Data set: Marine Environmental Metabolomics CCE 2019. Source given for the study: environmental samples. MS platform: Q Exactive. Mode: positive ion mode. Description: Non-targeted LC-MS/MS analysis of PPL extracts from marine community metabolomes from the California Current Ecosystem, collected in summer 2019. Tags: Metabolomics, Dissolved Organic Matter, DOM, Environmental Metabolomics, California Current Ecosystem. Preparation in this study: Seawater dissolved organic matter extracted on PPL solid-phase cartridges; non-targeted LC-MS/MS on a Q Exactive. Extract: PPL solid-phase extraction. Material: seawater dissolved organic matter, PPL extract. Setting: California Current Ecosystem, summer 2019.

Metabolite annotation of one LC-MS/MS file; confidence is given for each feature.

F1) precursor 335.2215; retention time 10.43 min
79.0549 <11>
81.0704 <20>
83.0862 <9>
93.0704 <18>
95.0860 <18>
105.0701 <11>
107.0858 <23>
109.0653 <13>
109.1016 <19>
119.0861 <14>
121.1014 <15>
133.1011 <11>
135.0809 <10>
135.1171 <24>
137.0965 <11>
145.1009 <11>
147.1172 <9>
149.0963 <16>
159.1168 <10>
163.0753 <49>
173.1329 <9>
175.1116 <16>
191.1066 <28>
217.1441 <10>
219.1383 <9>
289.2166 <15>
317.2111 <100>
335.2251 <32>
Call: Ion C20H31O4+, likely [M+H]+ of C20H30O4; structure open. (p = 0.93)

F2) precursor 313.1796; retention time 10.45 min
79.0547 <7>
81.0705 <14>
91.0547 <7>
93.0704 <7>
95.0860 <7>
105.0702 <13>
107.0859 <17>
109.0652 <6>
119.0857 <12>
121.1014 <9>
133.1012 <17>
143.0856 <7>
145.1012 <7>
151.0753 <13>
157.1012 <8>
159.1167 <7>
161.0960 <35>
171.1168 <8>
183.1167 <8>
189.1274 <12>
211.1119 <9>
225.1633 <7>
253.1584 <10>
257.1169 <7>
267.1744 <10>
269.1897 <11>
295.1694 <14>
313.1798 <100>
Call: The ion is C20H25O3+. Possibly formed in the source. (p = 1.00)

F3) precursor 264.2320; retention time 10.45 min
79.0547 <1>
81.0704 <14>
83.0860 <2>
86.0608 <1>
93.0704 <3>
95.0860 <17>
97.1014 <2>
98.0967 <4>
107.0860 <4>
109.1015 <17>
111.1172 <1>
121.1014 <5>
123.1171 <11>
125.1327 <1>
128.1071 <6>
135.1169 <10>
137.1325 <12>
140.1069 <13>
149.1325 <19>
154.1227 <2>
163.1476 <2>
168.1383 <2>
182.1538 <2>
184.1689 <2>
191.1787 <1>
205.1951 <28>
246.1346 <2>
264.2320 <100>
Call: Ion C17H30NO+, likely [M+H]+ of C17H29NO; structure open. Class: Prenol lipids. (p = 0.91).
Structure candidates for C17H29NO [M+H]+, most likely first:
- N-[(2E,6E)-3,7,11-trimethyldodeca-2,6,10-trienyl]acetamide, CC(=O)NCC=C(C)CCC=C(C)CCC=C(C)C (41%)
- other (59%)

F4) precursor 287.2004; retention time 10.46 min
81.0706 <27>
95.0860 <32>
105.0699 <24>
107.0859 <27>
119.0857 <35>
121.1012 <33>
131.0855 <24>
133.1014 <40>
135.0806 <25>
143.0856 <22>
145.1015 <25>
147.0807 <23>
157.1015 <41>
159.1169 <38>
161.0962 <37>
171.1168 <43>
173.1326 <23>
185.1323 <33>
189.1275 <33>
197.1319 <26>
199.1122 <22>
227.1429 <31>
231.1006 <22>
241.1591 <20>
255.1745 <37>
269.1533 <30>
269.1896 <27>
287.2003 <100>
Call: The ion is C19H27O2+. (p = 1.00)

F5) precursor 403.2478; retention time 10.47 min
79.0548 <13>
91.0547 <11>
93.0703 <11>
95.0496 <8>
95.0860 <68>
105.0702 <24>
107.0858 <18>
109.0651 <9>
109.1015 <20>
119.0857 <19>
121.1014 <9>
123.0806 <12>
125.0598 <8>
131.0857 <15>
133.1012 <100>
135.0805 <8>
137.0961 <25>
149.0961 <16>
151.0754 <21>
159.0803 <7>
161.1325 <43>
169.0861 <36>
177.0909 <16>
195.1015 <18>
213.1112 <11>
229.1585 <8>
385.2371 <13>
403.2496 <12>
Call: The ion is C24H35O5+. (p = 1.00)

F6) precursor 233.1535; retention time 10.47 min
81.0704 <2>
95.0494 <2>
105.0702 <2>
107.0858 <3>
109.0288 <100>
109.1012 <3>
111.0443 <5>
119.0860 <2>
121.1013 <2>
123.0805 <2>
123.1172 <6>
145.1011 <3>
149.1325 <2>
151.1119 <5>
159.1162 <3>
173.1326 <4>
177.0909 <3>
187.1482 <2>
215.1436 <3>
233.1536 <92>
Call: The ion is C15H21O2+. (p = 1.00)

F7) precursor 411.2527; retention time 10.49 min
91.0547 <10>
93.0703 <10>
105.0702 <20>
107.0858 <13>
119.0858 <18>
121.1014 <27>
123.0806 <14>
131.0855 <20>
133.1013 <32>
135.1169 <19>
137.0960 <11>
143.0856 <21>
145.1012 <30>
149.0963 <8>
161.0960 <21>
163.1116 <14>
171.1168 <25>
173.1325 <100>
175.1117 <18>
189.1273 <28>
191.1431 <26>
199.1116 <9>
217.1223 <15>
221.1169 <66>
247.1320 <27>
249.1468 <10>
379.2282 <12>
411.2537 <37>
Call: The ion is C26H35O4+. (p = 0.94)

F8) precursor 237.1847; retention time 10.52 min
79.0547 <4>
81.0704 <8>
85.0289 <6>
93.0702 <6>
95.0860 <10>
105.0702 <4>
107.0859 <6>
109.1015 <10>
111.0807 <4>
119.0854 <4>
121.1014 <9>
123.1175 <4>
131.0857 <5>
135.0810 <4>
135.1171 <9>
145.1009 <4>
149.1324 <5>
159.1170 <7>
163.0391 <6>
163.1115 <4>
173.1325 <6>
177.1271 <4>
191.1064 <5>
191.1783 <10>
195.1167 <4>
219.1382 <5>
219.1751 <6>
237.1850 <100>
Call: The ion is C15H25O2+. Possibly formed in the source. (p = 1.00)

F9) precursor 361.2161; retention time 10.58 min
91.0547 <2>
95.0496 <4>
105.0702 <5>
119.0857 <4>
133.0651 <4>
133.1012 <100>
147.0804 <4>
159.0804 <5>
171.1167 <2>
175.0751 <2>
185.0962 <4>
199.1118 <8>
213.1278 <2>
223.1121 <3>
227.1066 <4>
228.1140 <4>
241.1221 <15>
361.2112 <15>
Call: The ion is C25H29O2+. This ion alone may not settle the call. (p = 0.92)

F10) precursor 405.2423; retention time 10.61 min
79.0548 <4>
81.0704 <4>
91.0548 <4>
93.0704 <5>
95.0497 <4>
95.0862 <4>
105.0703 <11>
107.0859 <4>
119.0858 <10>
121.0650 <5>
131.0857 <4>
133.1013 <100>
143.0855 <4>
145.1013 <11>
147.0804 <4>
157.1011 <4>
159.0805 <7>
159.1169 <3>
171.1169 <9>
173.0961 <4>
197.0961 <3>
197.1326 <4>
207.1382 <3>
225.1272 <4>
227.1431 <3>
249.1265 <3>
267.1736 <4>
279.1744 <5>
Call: Formula only (level 4): ion C27H33O3+; adduct uncertain.

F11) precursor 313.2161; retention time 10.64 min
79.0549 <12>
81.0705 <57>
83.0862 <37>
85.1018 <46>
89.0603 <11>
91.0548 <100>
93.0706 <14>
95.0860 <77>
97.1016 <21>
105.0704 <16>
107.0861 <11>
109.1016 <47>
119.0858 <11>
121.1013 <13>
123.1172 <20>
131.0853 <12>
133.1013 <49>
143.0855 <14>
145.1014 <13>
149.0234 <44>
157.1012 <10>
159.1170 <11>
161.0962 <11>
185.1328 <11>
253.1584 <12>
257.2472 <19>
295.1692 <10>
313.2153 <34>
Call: The ion is C21H29O2+. (p = 1.00)

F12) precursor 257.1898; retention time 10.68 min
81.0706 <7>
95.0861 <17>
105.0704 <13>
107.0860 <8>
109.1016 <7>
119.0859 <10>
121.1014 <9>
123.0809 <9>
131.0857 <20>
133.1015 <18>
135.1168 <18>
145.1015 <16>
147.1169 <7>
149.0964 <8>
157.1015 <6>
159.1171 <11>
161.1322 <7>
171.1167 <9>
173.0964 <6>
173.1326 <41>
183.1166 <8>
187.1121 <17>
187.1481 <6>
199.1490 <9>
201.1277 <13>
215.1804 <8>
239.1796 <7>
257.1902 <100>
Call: The ion is C18H25O+. (p = 1.00)

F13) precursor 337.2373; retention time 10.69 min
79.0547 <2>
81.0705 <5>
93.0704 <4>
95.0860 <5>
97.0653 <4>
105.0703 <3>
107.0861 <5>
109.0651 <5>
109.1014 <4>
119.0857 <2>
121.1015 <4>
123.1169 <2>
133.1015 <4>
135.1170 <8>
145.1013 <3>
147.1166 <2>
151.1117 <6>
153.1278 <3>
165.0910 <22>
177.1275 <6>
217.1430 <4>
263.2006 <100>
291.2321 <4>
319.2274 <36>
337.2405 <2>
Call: The ion is C20H33O4+. (p = 1.00)

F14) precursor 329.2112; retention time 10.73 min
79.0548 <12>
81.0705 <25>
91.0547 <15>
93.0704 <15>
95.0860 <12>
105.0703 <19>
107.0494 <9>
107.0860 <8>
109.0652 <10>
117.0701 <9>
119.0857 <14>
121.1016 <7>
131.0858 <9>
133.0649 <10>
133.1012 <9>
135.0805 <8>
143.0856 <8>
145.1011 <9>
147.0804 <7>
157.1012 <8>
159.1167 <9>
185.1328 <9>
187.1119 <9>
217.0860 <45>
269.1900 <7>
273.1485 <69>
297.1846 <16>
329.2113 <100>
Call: Ion C21H29O3+, likely [M+H]+ of C21H28O3; structure open. (p = 0.89)

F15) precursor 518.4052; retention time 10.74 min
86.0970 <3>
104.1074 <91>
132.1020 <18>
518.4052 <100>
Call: The ion is C28H56NO7+. (p = 0.98)

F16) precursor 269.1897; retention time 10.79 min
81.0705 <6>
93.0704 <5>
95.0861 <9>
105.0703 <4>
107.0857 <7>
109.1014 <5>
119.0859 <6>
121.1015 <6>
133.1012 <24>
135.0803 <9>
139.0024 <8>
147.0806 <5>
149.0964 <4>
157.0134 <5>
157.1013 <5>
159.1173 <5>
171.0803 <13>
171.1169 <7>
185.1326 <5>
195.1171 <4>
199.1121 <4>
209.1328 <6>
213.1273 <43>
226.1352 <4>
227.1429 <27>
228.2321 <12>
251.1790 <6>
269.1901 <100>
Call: The ion is C19H25O+. (p = 1.00)

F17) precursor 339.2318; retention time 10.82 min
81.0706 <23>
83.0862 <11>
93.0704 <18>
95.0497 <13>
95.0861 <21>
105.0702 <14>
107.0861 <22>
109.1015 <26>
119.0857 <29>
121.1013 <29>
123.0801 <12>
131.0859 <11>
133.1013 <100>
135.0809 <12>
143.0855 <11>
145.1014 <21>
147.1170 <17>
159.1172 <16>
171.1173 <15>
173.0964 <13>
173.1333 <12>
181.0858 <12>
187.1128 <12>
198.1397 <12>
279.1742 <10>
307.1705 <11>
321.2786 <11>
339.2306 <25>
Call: Tentative composition C23H31O2+. This ion alone may not settle the call. (p = 0.69)

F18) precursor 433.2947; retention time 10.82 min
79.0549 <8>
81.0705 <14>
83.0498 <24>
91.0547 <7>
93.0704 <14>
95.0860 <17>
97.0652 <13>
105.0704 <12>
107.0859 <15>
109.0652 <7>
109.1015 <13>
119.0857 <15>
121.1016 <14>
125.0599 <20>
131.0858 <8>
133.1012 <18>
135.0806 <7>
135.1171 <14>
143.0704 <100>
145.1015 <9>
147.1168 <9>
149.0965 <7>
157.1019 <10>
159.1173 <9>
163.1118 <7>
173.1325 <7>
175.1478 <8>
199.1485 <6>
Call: The ion is C26H41O5+. (p = 1.00)

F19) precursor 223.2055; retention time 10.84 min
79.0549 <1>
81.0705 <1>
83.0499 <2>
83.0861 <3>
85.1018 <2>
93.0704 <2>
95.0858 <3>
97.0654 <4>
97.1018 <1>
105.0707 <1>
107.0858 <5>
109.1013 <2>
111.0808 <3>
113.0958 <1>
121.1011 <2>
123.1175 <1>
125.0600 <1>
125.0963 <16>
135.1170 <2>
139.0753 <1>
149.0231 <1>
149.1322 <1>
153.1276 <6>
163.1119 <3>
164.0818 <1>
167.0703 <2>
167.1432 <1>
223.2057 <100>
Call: The ion is C15H27O+. (p = 1.00)

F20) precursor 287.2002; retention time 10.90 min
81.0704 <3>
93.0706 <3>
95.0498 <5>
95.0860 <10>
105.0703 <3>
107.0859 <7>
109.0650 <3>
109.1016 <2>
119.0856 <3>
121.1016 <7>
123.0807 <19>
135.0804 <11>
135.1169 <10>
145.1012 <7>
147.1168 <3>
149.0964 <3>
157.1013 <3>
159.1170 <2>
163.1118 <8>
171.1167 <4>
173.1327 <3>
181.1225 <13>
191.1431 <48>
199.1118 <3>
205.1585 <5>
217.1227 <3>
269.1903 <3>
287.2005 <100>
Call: The ion is C19H27O2+. (p = 1.00)

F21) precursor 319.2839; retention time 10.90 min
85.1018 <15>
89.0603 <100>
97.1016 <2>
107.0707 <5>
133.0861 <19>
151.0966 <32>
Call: Triethylene Glycol Monododecyl Ether, C18H38O4, [M+H]+, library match (level 2). SMILES CCCCCCCCCCCCOCCOCCOCCO The spectrum does not place double bonds or branches.

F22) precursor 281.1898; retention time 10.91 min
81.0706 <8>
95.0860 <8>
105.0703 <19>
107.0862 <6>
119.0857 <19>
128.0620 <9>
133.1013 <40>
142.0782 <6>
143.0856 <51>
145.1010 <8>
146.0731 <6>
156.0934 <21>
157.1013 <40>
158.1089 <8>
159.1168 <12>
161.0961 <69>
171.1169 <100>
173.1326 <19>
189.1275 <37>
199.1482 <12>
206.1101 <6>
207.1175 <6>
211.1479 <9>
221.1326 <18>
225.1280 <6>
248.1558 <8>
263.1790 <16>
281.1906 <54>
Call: The ion is C20H25O+. (p = 1.00)
